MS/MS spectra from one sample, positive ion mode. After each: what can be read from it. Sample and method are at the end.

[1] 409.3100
69.071 (27, C5H9+), 81.070 (22, C6H9+), 83.086 (22, C6H11+), 95.086 (24, C7H11+), 109.101 (20, C8H13+), 123.117 (16, C9H15+), 133.101 (17, C10H13+), 145.101 (23, C11H13+), 257.154 (16, C17H21O2+), 283.169 (24, C19H23O2+), 363.305 (29, C27H39+), 381.316 (64, C27H41O+), 391.300 (36, C28H39O+), 409.309 (100, precursor)
-> Ion formula C28H41O2+; adduct and structure open. (p = 0.92). tR 1352 s.

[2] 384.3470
69.070 (32, C5H9+), 81.070 (13, C6H9+), 83.086 (15, C6H11+), 95.086 (13, C7H11+), 97.101 (15, C7H13+), 109.102 (12, C8H13+), 142.159 (17, C9H20N+), 175.148 (19, C13H19+), 193.159 (16, C13H21O+), 210.185 (23, C13H24NO+), 228.196 (20, C13H26NO2+), 242.212 (100, C14H28NO2+), 338.341 (33, C22H44NO+), 384.347 (11, precursor)
-> C23H46NO3+; most likely C23H45NO3 as [M+H]+. No structure assigned. (p = 0.78). tR 1353 s.

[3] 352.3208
67.055 (20, C5H7+), 69.070 (11, C5H9+), 81.070 (40, C6H9+), 83.086 (14, C6H11+), 95.086 (45, C7H11+), 97.101 (12, C7H13+), 109.101 (32, C8H13+), 121.101 (9, C9H13+), 123.117 (20, C9H15+), 137.132 (10, C10H17+), 317.284 (12, C22H37O+), 335.294 (100, C22H39O2+), 336.298 (16), 352.321 (26, precursor)
-> Ion formula C22H42NO2+; adduct and structure open. (p = 0.99). tR 1355 s.

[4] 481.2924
64.975 (2), 86.097 (1), 104.107 (17), 105.111 (1), 125.000 (1), 184.073 (2, C9H12O4+•), 355.224 (18, C21H32NaO3+), 356.228 (2), 481.292 (100, precursor)
-> C28H42NaO5+; most likely C28H42O5 as [M+Na]+. No structure assigned. Class: Prenol lipids. This ion alone may not settle the call. (p = 0.90). tR 1356 s.

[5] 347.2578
69.070 (30, C5H9+), 81.070 (25, C6H9+), 83.086 (26, C6H11+), 95.086 (50, C7H11+), 97.102 (34, C7H13+), 109.101 (35, C8H13+), 121.101 (30, C9H13+), 123.117 (34, C9H15+), 135.117 (31, C10H15+), 149.133 (46, C11H17+), 163.148 (36, C12H19+), 177.164 (24, C13H21+), 231.138 (25, C15H19O2+), 329.247 (100, C22H33O2+)
-> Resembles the [M+H-H2O]+ spectrum of FA 20:3 (m/z 289.2526); the precursor differs by +C2H2O2. Ion formula C22H35O3+. The formula is firmer than the structure. tR 1358 s.

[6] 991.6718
86.097 (6, C5H12N+), 104.107 (88, C5H14NO+), 184.073 (83, C5H15NO4P+), 478.329 (14, C24H49NO6P+), 496.339 (100), 497.343 (9), 991.672 (11, precursor)
-> Ion formula C48H101N2O14P2+; adduct and structure open. Class: Glycerophospholipids. (p = 0.98). tR 1359 s.

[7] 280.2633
57.071 (44, C4H9+), 67.055 (32, C5H7+), 69.070 (43, C5H9+), 71.086 (37, C5H11+), 81.070 (71, C6H9+), 83.086 (54, C6H11+), 95.086 (87, C7H11+), 97.101 (35, C7H13+), 104.107 (72, C5H14NO+), 109.101 (59, C8H13+), 123.117 (34, C9H15+), 245.226 (81, C18H29+), 263.237 (100, C18H31O+), 280.263 (91, precursor)
-> Ion formula C18H34NO+; adduct and structure open. (p = 1.00). tR 1360 s.

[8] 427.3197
69.070 (16, C5H9+), 81.070 (9, C6H9+), 83.086 (9, C6H11+), 95.086 (18, C7H11+), 97.101 (12, C7H13+), 109.102 (13, C8H13+), 123.117 (9, C9H15+), 149.133 (8, C11H17+), 191.107 (10, C12H15O2+), 315.231 (21), 391.301 (8, C28H39O+), 409.310 (48, C28H41O2+), 410.315 (7), 427.321 (100, precursor)
-> Ion formula C28H43O3+; adduct and structure open. (p = 1.00). tR 1362 s.

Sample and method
Source: Pavona decussata
Instrument: ThermoTM Q-ExactiveTM mass spectrometer
Preparation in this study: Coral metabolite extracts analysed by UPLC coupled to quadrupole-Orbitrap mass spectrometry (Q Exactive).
Material: coral
Project: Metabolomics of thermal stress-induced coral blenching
